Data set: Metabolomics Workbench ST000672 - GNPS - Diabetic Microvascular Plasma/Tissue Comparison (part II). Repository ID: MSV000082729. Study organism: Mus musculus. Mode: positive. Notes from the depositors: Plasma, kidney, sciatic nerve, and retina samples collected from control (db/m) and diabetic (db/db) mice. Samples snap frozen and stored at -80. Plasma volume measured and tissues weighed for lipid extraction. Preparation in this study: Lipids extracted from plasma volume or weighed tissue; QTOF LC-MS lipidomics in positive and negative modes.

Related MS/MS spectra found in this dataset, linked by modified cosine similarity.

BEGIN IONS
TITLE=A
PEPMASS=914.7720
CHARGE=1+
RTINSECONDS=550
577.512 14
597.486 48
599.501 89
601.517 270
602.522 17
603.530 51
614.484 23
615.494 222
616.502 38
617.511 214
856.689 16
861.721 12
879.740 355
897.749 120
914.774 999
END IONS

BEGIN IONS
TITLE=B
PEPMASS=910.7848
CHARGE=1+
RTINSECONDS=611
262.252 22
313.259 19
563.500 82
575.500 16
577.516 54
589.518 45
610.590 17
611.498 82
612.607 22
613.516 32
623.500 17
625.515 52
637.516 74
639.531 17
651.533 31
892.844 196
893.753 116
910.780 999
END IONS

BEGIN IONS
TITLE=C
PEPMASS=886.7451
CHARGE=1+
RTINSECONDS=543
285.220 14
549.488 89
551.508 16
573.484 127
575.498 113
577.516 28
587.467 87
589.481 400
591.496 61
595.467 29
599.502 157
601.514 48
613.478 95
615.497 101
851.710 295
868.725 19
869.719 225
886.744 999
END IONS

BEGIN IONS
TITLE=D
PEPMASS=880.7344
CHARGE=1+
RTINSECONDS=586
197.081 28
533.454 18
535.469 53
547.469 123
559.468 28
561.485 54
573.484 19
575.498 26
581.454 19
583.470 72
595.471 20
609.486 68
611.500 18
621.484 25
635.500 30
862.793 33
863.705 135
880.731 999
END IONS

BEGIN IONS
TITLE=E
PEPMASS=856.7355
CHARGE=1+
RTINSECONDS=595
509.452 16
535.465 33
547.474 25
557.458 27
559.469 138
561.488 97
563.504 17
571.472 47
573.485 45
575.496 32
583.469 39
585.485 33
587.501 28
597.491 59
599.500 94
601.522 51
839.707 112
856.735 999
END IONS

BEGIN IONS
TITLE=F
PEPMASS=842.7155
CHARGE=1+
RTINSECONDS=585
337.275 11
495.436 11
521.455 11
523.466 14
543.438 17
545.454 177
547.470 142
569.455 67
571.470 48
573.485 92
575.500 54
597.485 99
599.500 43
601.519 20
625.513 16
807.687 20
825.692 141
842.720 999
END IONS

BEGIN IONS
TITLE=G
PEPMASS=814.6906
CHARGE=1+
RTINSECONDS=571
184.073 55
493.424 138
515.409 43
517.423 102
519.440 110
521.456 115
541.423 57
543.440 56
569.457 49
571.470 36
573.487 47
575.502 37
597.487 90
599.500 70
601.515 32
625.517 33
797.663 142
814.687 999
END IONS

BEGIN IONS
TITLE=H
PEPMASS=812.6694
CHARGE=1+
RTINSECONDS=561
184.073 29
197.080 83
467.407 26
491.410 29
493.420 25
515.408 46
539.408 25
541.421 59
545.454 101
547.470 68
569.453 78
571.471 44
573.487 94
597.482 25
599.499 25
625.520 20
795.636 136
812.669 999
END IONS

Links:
F to E: +14.020, +CH2
F to C: +44.030, +C2H4O
H to F: +30.046, +C2H6
F to D: +38.019, +C3H2
G to E: +42.045, +C3H6
C to A: +28.027, +C2H4
D to B: +30.050, +C2H6

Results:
F: Ion C53H96NO6+, likely [M+NH4]+ of C53H92O6; structure open. Class: Glycerolipids.
E: triacylglycerol; TG 51:5; C54H94O6; [M+NH4]+.
C: Best ion formula, uncertain: C55H100NO7+.
H: The ion is best explained as C51H90NO6+.
D: Formula only (level 4): ion C56H98NO6+; adduct uncertain.
G: [M+NH4]+ of TG 48:5, C51H88O6 (rule-based lipid annotation).
A: Tentative: TG 54:5;O (C57H100O7, [M+NH4]+). Sum composition; the individual chains are not resolved. Class: triacylglycerol.
B: [M+NH4]+ of TG 55:6, C58H100O6 (rule-based lipid annotation). Only the total of carbons and double bonds is known.
